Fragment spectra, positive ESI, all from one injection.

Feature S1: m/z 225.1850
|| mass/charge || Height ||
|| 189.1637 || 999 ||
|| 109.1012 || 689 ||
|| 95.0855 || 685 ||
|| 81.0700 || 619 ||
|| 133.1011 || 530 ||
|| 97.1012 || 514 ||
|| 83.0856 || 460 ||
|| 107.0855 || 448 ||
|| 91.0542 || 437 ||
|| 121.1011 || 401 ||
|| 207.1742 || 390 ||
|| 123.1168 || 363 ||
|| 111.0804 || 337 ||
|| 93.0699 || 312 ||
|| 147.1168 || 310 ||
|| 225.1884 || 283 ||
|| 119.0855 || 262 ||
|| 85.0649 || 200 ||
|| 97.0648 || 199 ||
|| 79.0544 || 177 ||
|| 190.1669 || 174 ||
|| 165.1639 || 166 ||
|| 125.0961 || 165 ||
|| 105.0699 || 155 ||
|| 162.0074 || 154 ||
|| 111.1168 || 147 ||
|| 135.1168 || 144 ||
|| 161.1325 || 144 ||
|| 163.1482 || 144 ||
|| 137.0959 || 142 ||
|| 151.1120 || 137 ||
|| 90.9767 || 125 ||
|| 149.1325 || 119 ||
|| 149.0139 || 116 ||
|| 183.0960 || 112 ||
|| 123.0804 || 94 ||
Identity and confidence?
Composition C14H25O2+; not identified further. Confidence 1.00. Eluted at 4.9 min.
Peak assignments: 79.0544 C6H7+ (loss of C8H18O2) | 81.0700 C6H9+ (loss of C8H16O2) | 83.0856 C6H11+ (loss of C8H14O2) | 85.0649 C5H9O+ (loss of C9H16O) | 91.0542 C7H7+ (loss of C7H18O2) | 93.0699 C7H9+ (loss of C7H16O2) | 95.0855 C7H11+ (loss of C7H14O2) | 97.0648 C6H9O+ (loss of C8H16O) | 97.1012 C7H13+ (loss of C7H12O2) | 105.0699 C8H9+ (loss of C6H16O2) | 107.0855 C8H11+ (loss of C6H14O2) | 109.1012 C8H13+ (loss of C6H12O2) | 111.0804 C7H11O+ (loss of C7H14O) | 111.1168 C8H15+ (loss of C6H10O2) | 119.0855 C9H11+ (loss of C5H14O2) | 123.0804 C8H11O+ (loss of C6H14O) | 125.0961 C8H13O+ (loss of C6H12O) | 137.0959 C9H13O+ (loss of C5H12O) | 147.1168 C11H15+ (loss of C3H10O2) | 151.1120 C10H15O+ (loss of C4H10O) | 161.1325 C12H17+ (loss of C2H8O2) | 163.1482 C12H19+ (loss of C2H6O2) | 165.1639 C12H21+ (loss of C2H4O2) | 189.1637 C14H21+ (loss of 2 H2O) | 207.1742 C14H23O+ (loss of H2O)

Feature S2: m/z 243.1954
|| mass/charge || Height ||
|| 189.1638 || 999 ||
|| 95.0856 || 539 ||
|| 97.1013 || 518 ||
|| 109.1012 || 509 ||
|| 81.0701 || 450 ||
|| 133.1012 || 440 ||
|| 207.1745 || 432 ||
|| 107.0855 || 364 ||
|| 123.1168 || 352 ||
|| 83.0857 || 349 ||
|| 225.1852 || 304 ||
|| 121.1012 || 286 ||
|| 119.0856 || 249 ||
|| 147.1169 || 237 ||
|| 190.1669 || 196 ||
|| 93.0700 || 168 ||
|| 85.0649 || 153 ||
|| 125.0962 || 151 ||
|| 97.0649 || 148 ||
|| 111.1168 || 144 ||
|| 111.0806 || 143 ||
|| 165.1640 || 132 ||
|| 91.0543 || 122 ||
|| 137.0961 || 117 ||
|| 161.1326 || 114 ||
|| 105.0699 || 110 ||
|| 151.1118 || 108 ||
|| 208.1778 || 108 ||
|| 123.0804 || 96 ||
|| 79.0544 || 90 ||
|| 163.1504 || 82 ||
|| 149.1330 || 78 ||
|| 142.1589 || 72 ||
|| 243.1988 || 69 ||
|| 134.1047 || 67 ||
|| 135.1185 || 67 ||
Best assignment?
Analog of 3-hydroxylauric acid (CCCCCCCCCC(O)CC(=O)O); mass difference +26.0157, +C2H2. So [M+H]+ of C14H26O3. The scaffold is a hypothesis. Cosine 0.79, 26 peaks. Eluted at 4.9 min.
Peak assignments: 79.0544 C6H7+ (loss of C8H20O3) | 81.0701 C6H9+ (loss of C8H18O3) | 83.0857 C6H11+ (loss of C8H16O3) | 85.0649 C5H9O+ (loss of C9H18O2) | 91.0543 C7H7+ (loss of C7H20O3) | 93.0700 C7H9+ (loss of C7H18O3) | 95.0856 C7H11+ (loss of C7H16O3) | 97.0649 C6H9O+ (loss of C8H18O2) | 97.1013 C7H13+ (loss of C7H14O3) | 105.0699 C8H9+ (loss of C6H18O3) | 107.0855 C8H11+ (loss of C6H16O3) | 109.1012 C8H13+ (loss of C6H14O3) | 111.0806 C7H11O+ (loss of C7H16O2) | 111.1168 C8H15+ (loss of C6H12O3) | 119.0856 C9H11+ (loss of C5H16O3) | 123.0804 C8H11O+ (loss of C6H16O2) | 125.0962 C8H13O+ (loss of C6H14O2) | 133.1012 C10H13+ (loss of C4H14O3) | 147.1169 C11H15+ (loss of C3H12O3) | 161.1326 C12H17+ (loss of C2H10O3) | 165.1640 C12H21+ (loss of C2H6O3) | 189.1638 C14H21+ (loss of 3 H2O) | 207.1745 C14H23O+ (loss of 2 H2O) | 225.1852 C14H25O2+ (loss of H2O)

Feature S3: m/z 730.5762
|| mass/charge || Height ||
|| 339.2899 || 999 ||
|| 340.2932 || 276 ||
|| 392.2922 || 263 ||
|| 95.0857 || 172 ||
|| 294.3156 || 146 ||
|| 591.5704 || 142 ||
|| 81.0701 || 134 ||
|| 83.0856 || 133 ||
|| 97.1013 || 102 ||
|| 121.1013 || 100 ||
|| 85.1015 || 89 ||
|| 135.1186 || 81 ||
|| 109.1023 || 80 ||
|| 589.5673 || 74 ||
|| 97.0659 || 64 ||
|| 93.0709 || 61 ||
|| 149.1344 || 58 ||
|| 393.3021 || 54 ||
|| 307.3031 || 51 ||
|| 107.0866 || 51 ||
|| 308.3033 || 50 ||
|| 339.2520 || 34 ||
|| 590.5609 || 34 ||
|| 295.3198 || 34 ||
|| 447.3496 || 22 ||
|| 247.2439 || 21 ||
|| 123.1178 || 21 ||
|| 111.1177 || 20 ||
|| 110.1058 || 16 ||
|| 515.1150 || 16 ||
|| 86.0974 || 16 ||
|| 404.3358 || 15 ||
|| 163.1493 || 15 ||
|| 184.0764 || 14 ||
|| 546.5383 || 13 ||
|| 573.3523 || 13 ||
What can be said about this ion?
Composition C41H81NO7P+; not identified further. Likely class: Glycerophospholipids. Confidence 0.99. Eluted at 5.0 min.
Peak assignments: 81.0701 C6H9+ | 83.0856 C6H11+ | 85.1015 C6H13+ | 93.0709 C7H9+ | 95.0857 C7H11+ | 97.1013 C7H13+ | 294.3156 C20H40N+ | 339.2899 C21H39O3+ | 392.2922 C20H43NO4P+ | 589.5673 C36H78O3P+ (loss of C5H3NO4) | 591.5704 C39H75O3+ (loss of C2H6NO4P)

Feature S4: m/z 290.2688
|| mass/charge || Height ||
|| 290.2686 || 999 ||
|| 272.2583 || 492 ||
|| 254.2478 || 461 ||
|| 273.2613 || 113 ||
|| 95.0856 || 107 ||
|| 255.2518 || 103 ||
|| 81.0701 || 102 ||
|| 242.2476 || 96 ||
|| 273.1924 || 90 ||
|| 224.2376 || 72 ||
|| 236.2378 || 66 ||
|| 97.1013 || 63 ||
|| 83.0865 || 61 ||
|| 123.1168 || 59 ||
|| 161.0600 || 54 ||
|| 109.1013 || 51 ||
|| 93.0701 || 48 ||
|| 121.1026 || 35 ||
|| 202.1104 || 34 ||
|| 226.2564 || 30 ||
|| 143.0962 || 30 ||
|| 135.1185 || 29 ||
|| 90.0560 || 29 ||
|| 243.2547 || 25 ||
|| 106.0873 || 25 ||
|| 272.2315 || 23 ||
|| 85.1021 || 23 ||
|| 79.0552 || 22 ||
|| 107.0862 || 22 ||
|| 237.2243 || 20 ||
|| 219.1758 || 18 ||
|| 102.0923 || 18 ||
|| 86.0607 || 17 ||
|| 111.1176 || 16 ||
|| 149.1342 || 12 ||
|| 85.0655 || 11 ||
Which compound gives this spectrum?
C16H36NO3+; most likely C16H35NO3 as [M+H]+. No structure assigned. Confidence 0.82. Eluted at 5.0 min.
Peak assignments: 79.0552 C6H7+ | 81.0701 C6H9+ | 83.0865 C6H11+ | 85.1021 C6H13+ | 93.0701 C7H9+ (loss of C9H27NO3) | 95.0856 C7H11+ (loss of C9H25NO3) | 97.1013 C7H13+ (loss of C9H23NO3) | 106.0873 C4H12NO2+ (loss of C12H24O) | 107.0862 C8H11+ (loss of C8H25NO3) | 109.1013 C8H13+ (loss of C8H23NO3) | 224.2376 C15H30N+ (loss of CH6O3) | 236.2378 C16H30N+ (loss of 3 H2O) | 242.2476 C15H32NO+ (loss of CH4O2) | 254.2478 C16H32NO+ (loss of 2 H2O) | 272.2583 C16H34NO2+ (loss of H2O) | 290.2686 precursor

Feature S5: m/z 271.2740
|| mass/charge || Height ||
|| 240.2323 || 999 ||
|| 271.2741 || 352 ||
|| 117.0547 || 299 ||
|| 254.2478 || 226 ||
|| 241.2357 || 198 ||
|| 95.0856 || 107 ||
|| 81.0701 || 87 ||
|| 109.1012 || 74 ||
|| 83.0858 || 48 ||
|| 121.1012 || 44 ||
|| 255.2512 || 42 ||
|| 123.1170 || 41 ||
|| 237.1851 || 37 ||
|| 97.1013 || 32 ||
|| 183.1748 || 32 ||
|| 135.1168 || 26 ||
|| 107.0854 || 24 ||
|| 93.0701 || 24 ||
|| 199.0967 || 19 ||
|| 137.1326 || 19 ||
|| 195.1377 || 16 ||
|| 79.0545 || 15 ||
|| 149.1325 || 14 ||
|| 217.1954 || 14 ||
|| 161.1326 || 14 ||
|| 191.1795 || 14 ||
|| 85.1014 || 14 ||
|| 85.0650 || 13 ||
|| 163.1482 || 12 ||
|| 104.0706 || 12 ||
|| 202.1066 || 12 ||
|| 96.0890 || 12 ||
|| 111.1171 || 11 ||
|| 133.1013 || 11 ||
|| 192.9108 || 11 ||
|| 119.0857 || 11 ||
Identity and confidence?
C16H35N2O+; most likely C16H34N2O as [M+H]+. No structure assigned. Confidence 0.96. Eluted at 5.0 min.
Chance of each structure for C16H34N2O [M+H]+: N-[3-(methylamino)propyl]dodecanamide, CCCCCCCCCCCC(=O)NCCCNC (0.25) | something else (0.75)
Peak assignments: 81.0701 C6H9+ (loss of C10H26N2O) | 83.0858 C6H11+ (loss of C10H24N2O) | 95.0856 C7H11+ (loss of C9H24N2O) | 109.1012 C8H13+ (loss of C8H22N2O) | 240.2323 C15H30NO+ (loss of CH5N) | 254.2478 C16H32NO+ (loss of NH3) | 271.2741 precursor

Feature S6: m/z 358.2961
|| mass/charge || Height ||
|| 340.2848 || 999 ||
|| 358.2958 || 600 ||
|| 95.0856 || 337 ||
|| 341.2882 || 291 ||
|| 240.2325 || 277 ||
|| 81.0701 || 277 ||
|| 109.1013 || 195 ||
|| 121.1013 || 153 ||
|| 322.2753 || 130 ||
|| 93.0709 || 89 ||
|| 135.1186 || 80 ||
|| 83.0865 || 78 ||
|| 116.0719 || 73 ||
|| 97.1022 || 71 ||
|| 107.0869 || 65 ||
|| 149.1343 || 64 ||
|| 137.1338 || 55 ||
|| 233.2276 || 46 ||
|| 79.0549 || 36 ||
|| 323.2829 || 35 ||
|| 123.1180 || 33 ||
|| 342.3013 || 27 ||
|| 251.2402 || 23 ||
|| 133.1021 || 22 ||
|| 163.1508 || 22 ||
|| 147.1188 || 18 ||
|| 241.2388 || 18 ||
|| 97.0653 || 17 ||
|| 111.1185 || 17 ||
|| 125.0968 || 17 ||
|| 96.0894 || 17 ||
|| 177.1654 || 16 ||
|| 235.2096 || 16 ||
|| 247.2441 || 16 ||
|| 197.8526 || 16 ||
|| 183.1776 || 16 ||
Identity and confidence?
Composition C20H40NO4+; not identified further. Confidence 0.97. Eluted at 5.0 min.
Peak assignments: 81.0701 C6H9+ | 83.0865 C6H11+ | 93.0709 C7H9+ | 95.0856 C7H11+ | 109.1013 C8H13+ | 233.2276 C17H29+ (loss of C3H11NO4) | 240.2325 C15H30NO+ (loss of C5H10O3) | 322.2753 C20H36NO2+ (loss of 2 H2O) | 340.2848 C20H38NO3+ (loss of H2O) | 358.2958 precursor

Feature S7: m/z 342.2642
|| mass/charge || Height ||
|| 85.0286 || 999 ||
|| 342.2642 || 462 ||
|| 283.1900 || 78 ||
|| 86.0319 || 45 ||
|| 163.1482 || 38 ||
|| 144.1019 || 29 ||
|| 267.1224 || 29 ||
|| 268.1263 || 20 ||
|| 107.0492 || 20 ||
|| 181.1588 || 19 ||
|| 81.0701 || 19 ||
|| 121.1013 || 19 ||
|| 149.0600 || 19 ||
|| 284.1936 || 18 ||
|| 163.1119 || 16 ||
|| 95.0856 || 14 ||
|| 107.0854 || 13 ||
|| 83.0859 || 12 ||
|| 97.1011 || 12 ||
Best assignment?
CAR 12:1, C19H35NO4, [M+H]+; acylcarnitine by its class-specific fragments. Eluted at 5.0 min.
Peak assignments: 85.0286 C4H5O2+ | 283.1900 C16H27O4+ (loss of C3H9N) | 342.2642 precursor

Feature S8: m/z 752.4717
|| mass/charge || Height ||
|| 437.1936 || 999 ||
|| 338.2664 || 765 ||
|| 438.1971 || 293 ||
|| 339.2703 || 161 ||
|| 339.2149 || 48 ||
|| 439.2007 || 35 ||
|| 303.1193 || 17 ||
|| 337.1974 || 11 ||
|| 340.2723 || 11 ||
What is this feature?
No annotation. Eluted at 5.0 min.

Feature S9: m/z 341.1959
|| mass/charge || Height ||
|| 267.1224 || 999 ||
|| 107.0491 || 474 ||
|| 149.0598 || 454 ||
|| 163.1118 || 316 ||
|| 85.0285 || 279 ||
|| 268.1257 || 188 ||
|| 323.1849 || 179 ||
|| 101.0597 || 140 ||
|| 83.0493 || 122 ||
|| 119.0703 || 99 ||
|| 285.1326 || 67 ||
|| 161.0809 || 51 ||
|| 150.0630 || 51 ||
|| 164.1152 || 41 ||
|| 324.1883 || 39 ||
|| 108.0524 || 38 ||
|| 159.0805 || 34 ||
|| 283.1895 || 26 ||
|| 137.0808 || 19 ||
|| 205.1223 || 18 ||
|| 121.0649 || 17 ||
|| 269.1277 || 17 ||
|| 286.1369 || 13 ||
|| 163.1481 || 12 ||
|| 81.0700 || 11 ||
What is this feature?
Composition C18H29O6+; not identified further. Likely class: Benzene and substituted derivatives. Confidence 1.00. Eluted at 5.1 min.
Peak assignments: 83.0493 C5H7O+ | 85.0285 C4H5O2+ | 101.0597 C5H9O2+ | 107.0491 C7H7O+ | 119.0703 C5H11O3+ | 149.0598 C9H9O2+ (loss of C9H20O4) | 161.0809 C7H13O4+ (loss of C11H16O2) | 163.1118 C11H15O+ (loss of C7H14O5) | 267.1224 C14H19O5+ (loss of C4H10O) | 285.1326 C14H21O6+ (loss of C4H8) | 323.1849 C18H27O5+ (loss of H2O)

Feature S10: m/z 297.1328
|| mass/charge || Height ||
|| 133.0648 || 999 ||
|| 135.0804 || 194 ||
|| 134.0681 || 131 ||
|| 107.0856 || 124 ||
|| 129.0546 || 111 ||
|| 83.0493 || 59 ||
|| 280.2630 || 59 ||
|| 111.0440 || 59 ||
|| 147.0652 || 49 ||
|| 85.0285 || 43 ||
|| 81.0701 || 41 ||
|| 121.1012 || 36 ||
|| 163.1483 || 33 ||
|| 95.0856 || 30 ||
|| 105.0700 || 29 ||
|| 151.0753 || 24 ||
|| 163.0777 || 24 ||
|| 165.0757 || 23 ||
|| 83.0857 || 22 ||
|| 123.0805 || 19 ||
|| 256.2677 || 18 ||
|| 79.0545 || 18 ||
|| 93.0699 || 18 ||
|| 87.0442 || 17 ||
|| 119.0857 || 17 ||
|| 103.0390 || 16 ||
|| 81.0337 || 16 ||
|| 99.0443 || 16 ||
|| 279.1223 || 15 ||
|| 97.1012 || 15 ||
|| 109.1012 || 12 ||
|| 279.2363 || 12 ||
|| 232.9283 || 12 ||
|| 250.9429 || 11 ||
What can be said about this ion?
Tentative composition C15H21O6+. Confidence 0.66. Eluted at 5.1 min.
Peak assignments: 81.0701 C6H9+ | 83.0493 C5H7O+ | 85.0285 C4H5O2+ | 107.0856 C8H11+ (loss of C7H10O6) | 111.0440 C6H7O2+ (loss of C9H14O4) | 129.0546 C6H9O3+ (loss of C9H12O3) | 133.0648 C9H9O+ (loss of C6H12O5) | 135.0804 C9H11O+ (loss of C6H10O5) | 147.0652 C6H11O4+ (loss of C9H10O2)

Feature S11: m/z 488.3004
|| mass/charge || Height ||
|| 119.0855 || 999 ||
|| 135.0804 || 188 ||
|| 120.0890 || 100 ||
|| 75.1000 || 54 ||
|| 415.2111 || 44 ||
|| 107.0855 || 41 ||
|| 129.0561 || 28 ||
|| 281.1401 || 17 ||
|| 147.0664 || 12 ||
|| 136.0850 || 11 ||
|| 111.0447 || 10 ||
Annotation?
Composition C28H42NO6+; not identified further. Confidence 0.96. Eluted at 5.1 min.
Peak assignments: 107.0855 C8H11+ | 119.0855 C9H11+ | 135.0804 C9H11O+ | 415.2111 C24H31O6+ (loss of C4H11N)

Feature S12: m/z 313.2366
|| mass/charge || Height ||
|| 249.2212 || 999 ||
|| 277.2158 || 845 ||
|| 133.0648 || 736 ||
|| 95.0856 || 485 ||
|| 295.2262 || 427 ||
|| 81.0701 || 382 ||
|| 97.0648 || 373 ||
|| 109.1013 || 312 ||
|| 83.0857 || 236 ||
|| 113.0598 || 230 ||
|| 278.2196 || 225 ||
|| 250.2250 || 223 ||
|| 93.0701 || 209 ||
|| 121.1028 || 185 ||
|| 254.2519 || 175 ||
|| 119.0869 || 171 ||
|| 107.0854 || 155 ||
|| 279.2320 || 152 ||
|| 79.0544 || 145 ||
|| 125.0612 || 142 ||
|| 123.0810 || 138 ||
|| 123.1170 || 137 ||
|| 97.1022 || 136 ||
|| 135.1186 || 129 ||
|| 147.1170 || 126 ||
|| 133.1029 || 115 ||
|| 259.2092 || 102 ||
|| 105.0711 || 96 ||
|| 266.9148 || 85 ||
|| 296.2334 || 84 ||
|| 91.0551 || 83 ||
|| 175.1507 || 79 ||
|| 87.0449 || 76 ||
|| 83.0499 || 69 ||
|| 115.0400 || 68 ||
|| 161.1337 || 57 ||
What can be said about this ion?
Composition C18H33O4+; not identified further. Confidence 0.99. Eluted at 5.1 min.
Peak assignments: 79.0544 C6H7+ | 81.0701 C6H9+ | 83.0499 C5H7O+ | 83.0857 C6H11+ | 87.0449 C4H7O2+ | 91.0551 C7H7+ | 93.0701 C7H9+ | 95.0856 C7H11+ | 97.0648 C6H9O+ | 107.0854 C8H11+ | 109.1013 C8H13+ | 113.0598 C6H9O2+ | 123.0810 C8H11O+ (loss of C10H22O3) | 133.0648 C9H9O+ (loss of C9H24O3) | 147.1170 C11H15+ (loss of C7H18O4) | 249.2212 C17H29O+ (loss of CH2O2 + H2O) | 277.2158 C18H29O2+ (loss of 2 H2O) | 295.2262 C18H31O3+ (loss of H2O)

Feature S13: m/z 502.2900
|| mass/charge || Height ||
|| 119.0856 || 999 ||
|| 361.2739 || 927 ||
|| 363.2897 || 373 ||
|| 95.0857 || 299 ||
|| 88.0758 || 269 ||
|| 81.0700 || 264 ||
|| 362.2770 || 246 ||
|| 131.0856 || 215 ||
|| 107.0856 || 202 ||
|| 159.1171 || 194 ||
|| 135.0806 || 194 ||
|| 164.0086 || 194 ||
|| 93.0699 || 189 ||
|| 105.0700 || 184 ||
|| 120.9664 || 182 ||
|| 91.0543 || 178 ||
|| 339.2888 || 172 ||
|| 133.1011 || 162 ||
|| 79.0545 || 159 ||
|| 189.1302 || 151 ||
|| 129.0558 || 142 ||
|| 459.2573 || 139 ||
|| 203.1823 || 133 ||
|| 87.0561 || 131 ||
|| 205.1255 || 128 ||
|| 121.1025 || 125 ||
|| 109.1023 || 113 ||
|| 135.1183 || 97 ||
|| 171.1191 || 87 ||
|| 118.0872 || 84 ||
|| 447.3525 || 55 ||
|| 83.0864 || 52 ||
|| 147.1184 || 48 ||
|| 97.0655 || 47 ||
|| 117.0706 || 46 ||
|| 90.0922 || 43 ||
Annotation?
Fragments are those of a lysophosphatidylethanolamine. Mass fits LPE 20:4, C25H44NO7P, as [M+H]+. Eluted at 5.2 min.
Peak assignments: 79.0545 C6H7+ | 81.0700 C6H9+ | 83.0864 C6H11+ | 88.0758 C4H10NO+ | 90.0922 C4H12NO+ | 91.0543 C7H7+ | 93.0699 C7H9+ | 95.0857 C7H11+ | 97.0655 C6H9O+ | 105.0700 C8H9+ | 107.0856 C8H11+ | 117.0706 C9H9+ | 118.0872 C5H12NO2+ | 119.0856 C9H11+ | 131.0856 C10H11+ | 133.1011 C10H13+ | 135.0806 C9H11O+ | 159.1171 C12H15+ | 339.2888 C21H39O3+ (loss of C4H6NO4P) | 361.2739 C23H37O3+ (loss of C2H8NO4P) | 363.2897 C23H39O3+ (loss of C2H6NO4P)

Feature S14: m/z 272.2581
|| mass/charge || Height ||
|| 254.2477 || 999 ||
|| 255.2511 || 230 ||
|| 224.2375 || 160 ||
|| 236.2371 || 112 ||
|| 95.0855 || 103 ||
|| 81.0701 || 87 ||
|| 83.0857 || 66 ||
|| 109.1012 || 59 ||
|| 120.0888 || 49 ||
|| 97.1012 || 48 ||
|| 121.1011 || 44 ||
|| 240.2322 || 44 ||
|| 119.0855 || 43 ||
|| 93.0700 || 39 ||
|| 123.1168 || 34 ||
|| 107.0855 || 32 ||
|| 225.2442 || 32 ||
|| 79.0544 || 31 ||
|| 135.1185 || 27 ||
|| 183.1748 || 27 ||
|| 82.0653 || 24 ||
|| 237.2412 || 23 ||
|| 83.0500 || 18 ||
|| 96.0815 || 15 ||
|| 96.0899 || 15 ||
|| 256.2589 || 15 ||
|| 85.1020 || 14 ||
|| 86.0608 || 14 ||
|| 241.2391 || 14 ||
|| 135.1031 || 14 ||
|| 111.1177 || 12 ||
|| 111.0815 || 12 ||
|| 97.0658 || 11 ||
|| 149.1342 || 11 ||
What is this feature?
C16H34NO2+; most likely C16H33NO2 as [M+H]+. No structure assigned. Confidence 0.97. Eluted at 5.2 min.
Peak assignments: 81.0701 C6H9+ (loss of C10H25NO2) | 83.0857 C6H11+ (loss of C10H23NO2) | 95.0855 C7H11+ (loss of C9H23NO2) | 97.1012 C7H13+ (loss of C9H21NO2) | 109.1012 C8H13+ (loss of C8H21NO2) | 119.0855 C9H11+ (loss of C7H23NO2) | 224.2375 C15H30N+ (loss of CH4O2) | 236.2371 C16H30N+ (loss of 2 H2O) | 240.2322 C15H30NO+ (loss of CH4O) | 254.2477 C16H32NO+ (loss of H2O)

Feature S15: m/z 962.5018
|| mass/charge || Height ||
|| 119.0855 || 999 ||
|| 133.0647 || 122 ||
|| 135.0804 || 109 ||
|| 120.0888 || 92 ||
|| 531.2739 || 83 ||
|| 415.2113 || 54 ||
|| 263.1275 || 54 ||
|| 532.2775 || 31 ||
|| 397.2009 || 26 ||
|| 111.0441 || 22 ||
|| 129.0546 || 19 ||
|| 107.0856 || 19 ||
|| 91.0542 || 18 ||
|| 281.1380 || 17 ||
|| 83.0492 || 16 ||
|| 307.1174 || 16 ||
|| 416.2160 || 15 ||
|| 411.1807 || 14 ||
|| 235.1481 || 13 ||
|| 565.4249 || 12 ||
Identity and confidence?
Unassigned. Eluted at 5.3 min.

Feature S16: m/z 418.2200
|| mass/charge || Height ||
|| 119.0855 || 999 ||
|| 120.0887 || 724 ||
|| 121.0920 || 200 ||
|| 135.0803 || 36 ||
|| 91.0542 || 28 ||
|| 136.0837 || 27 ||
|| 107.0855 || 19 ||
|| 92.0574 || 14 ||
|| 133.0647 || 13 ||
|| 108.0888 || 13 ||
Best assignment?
Not annotated. Eluted at 5.3 min.

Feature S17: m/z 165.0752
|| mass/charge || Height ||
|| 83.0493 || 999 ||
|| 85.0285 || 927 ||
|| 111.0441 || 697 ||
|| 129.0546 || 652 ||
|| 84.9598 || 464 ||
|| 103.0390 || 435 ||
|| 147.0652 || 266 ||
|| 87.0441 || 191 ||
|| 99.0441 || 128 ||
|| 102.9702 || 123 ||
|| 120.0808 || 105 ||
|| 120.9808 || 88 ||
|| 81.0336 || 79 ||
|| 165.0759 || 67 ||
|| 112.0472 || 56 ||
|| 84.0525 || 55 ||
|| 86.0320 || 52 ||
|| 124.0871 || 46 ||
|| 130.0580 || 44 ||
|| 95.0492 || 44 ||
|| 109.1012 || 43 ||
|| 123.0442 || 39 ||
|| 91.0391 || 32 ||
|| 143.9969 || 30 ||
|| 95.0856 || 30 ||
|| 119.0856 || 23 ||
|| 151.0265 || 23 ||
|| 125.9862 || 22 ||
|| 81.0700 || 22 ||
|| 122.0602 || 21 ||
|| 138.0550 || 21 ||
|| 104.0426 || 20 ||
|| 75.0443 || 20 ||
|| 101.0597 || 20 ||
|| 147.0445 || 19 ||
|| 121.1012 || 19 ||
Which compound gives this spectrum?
The ion is best explained as C6H13O5+. Eluted at 5.3 min.
Peak assignments: 81.0336 C5H5O+ (loss of CH8O4) | 83.0493 C5H7O+ (loss of CH6O4) | 85.0285 C4H5O2+ (loss of C2H8O3) | 87.0441 C4H7O2+ (loss of C2H6O3) | 99.0441 C5H7O2+ (loss of CH6O3) | 103.0390 C4H7O3+ (loss of C2H6O2) | 111.0441 C6H7O2+ (loss of 3 H2O) | 129.0546 C6H9O3+ (loss of 2 H2O) | 147.0652 C6H11O4+ (loss of H2O) | 165.0759 precursor

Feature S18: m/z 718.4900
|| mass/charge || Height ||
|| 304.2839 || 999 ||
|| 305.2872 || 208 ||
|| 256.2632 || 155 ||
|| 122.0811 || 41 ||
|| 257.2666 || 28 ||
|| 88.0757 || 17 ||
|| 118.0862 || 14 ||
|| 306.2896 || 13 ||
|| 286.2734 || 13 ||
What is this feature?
No confident match or formula. Eluted at 5.3 min.

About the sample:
Organisms in the study include: Homo sapiens, Propionibacterium acnes
Instrument: Q Exactive
Preparation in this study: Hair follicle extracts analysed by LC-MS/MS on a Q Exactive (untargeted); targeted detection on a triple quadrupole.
Material: hair follicle extract
Project: hair follicles propimycin detection
Accession: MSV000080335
